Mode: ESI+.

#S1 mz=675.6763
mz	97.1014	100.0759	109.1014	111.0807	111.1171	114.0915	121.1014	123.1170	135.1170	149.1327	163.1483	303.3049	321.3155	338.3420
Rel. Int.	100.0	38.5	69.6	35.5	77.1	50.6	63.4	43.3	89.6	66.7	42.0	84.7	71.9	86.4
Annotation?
Composition C44H87N2O2+; not identified further. Likely class: Fatty Acyls. Observed at 11.6 min.
Peaks: 97.1014: C7H13+ | 100.0759: C5H10NO+ | 109.1014: C8H13+ | 111.0807: C7H11O+ | 111.1171: C8H15+ | 114.0915: C6H12NO+ | 121.1014: C9H13+ | 123.1170: C9H15+ | 135.1170: C10H15+ | 149.1327: C11H17+ | 163.1483: C12H19+ | 303.3049: C22H39+ | 321.3155: C22H41O+ | 338.3420: C22H44NO+

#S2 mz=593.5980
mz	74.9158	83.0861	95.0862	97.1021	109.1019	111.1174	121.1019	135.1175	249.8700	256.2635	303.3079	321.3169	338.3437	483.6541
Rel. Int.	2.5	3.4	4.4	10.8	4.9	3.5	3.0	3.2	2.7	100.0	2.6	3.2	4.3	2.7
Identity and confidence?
Composition C38H77N2O2+; not identified further. Observed at 11.6 min.
Peaks: 95.0862: C7H11+ | 97.1021: C7H13+ | 109.1019: C8H13+ | 256.2635: C16H34NO+

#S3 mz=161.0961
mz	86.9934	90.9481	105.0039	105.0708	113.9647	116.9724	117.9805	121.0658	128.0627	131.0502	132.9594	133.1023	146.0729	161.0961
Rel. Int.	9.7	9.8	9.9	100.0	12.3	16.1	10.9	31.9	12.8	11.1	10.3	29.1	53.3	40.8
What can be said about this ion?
Composition C11H13O+; not identified further. Observed at 11.7 min.
Peaks: 105.0708: C8H9+ (C3H4O lost) | 121.0658: C8H9O+ (C3H4 lost) | 128.0627: C10H8+• | 131.0502: C9H7O+ (C2H6 lost) | 133.1023: C10H13+ (CO lost) | 146.0729: C10H10O+• | 161.0961: C11H13O+ precursor
Possible structures (probability): 0.04 2,8-dimethyl-3,4-dihydro-2H-chromen-4-ol, Cc1cccc2c1OC(C)CC2O as [M+H-H2O]+ | 0.03 2,6-dimethyl-2H-chromene, Cc1ccc2c(c1)C=CC(C)O2 as [M+H]+ | 0.03 2,7-dimethyl-2H-chromene, Cc1ccc2c(c1)OC(C)C=C2 as [M+H]+ | 0.03 Cc1ccc2c(c1)C(O)C(C)CO2 as [M+H-H2O]+ (in silico) | 0.87 not listed

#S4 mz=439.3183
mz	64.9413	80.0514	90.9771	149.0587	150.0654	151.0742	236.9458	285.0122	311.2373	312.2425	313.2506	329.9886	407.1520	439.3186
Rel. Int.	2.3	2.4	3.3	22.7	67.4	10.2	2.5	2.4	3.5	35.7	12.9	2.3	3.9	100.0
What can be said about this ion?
Composition C27H44NaO3+; not identified further. This ion alone may not settle the call. Observed at 11.7 min.
Peaks: 149.0587: C7H10NaO2+ | 151.0742: C7H12NaO2+ | 311.2373: C22H31O+ (C5H13NaO2 lost) | 312.2425: C20H33NaO+• | 313.2506: C20H34NaO+ (C7H10O2 lost) | 439.3186: C27H44NaO3+ precursor

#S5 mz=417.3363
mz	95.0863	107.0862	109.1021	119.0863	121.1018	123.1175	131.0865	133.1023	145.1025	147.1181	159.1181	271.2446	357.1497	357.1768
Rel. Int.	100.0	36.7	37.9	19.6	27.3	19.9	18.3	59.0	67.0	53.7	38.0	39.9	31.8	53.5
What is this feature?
Composition C27H45O3+; not identified further. Likely class: Steroids and steroid derivatives. Observed at 11.8 min.
Peaks: 95.0863: C7H11+ | 107.0862: C8H11+ | 109.1021: C8H13+ | 119.0863: C9H11+ | 121.1018: C9H13+ | 123.1175: C9H15+ | 131.0865: C10H11+ | 133.1023: C10H13+ | 145.1025: C11H13+ | 147.1181: C11H15+ | 159.1181: C12H15+
Possible structures for C27H44O3 [M+H]+ (probability): 0.25 Calcitriol, C=C1C(=CC=C2CCCC3(C)C2CCC3C(C)CCCC(C)(C)O)CC(O)CC1O | 0.23 Secalciferol, C=C1CCC(O)CC1=CC=C1CCCC2(C)C1CCC2C(C)CCC(O)C(C)(C)O | 0.09 Tacalcitol, C=C1C(=CC=C2CCCC3(C)C2CCC3C(C)CCC(O)C(C)C)CC(O)CC1O | 0.43 not listed

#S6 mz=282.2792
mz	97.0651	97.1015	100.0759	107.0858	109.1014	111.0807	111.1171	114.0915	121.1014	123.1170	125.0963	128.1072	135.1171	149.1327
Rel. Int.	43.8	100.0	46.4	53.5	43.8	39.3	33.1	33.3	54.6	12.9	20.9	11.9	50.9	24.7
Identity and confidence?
Composition C18H36NO+; not identified further. Likely class: Fatty Acyls. Observed at 11.9 min.
Peaks: 97.0651: C6H9O+ (C12H27N lost) | 97.1015: C7H13+ (C11H23NO lost) | 100.0759: C5H10NO+ (C13H26 lost) | 107.0858: C8H11+ (C10H25NO lost) | 109.1014: C8H13+ (C10H23NO lost) | 111.0807: C7H11O+ (C11H25N lost) | 111.1171: C8H15+ (C10H21NO lost) | 114.0915: C6H12NO+ (C12H24 lost) | 121.1014: C9H13+ (C9H23NO lost) | 123.1170: C9H15+ (C9H21NO lost) | 125.0963: C8H13O+ (C10H23N lost) | 128.1072: C7H14NO+ (C11H22 lost) | 135.1171: C10H15+ (C8H21NO lost) | 149.1327: C11H17+ (C7H19NO lost)

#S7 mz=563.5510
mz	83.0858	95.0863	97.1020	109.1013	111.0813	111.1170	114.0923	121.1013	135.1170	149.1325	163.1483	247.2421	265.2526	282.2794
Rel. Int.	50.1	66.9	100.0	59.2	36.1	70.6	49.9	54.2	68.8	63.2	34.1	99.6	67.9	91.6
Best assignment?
Composition C36H71N2O2+; not identified further. Observed at 11.9 min.
Peaks: 83.0858: C6H11+ | 95.0863: C7H11+ | 97.1020: C7H13+ | 109.1013: C8H13+ | 111.0813: C7H11O+ | 111.1170: C8H15+ | 114.0923: C6H12NO+ | 121.1013: C9H13+ | 135.1170: C10H15+ | 149.1325: C11H17+ | 163.1483: C12H19+ | 247.2421: C18H31+ | 265.2526: C18H33O+ | 282.2794: C18H36NO+

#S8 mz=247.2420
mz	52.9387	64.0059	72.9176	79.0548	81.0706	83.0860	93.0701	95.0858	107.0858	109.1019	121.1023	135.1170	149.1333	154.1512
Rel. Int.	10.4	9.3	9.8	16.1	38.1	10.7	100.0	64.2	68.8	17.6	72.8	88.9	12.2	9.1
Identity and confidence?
Composition C18H31+; not identified further. Observed at 11.9 min.
Peaks: 79.0548: C6H7+ (C12H24 lost) | 81.0706: C6H9+ (C12H22 lost) | 83.0860: C6H11+ (C12H20 lost) | 93.0701: C7H9+ (C11H22 lost) | 95.0858: C7H11+ (C11H20 lost) | 107.0858: C8H11+ (C10H20 lost) | 109.1019: C8H13+ (C10H18 lost) | 121.1023: C9H13+ (C9H18 lost) | 135.1170: C10H15+ (C8H16 lost) | 149.1333: C11H17+ (C7H14 lost)

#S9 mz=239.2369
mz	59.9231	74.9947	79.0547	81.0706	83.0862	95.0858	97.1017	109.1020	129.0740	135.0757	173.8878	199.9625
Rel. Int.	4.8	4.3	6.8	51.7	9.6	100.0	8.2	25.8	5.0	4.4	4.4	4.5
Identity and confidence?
Composition C16H31O+; not identified further. Likely class: Fatty Acyls. Observed at 11.9 min.
Peaks: 79.0547: C6H7+ (C10H24O lost) | 81.0706: C6H9+ (C10H22O lost) | 83.0862: C6H11+ (C10H20O lost) | 95.0858: C7H11+ (C9H20O lost) | 97.1017: C7H13+ (C9H18O lost) | 109.1020: C8H13+ (C8H18O lost)

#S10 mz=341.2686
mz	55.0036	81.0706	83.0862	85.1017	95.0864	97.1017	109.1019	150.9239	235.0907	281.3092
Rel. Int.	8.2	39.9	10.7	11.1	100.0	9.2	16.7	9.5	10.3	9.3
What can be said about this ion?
Composition C20H37O4+; not identified further. Observed at 12.0 min.
Peaks: 81.0706: C6H9+ | 83.0862: C6H11+ | 85.1017: C6H13+ | 95.0864: C7H11+ | 97.1017: C7H13+ | 109.1019: C8H13+

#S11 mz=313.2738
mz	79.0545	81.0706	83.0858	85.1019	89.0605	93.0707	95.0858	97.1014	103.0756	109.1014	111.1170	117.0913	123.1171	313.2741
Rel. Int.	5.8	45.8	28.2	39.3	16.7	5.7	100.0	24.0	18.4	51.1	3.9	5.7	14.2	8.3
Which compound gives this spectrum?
Composition C19H37O3+; not identified further. Likely class: Glycerolipids. Observed at 12.0 min.
Peaks: 79.0545: C6H7+ | 81.0706: C6H9+ | 83.0858: C6H11+ | 85.1019: C6H13+ | 93.0707: C7H9+ | 95.0858: C7H11+ | 97.1014: C7H13+ | 103.0756: C5H11O2+ | 109.1014: C8H13+ | 117.0913: C6H13O2+ (C13H24O lost) | 123.1171: C9H15+ (C10H22O3 lost) | 313.2741: C19H37O3+ precursor

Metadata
Mass spectrometer: Thermo Fusion
Material: metabolite standards
Run type: standard
Project: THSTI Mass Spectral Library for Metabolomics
Tags: metabolomics, standards
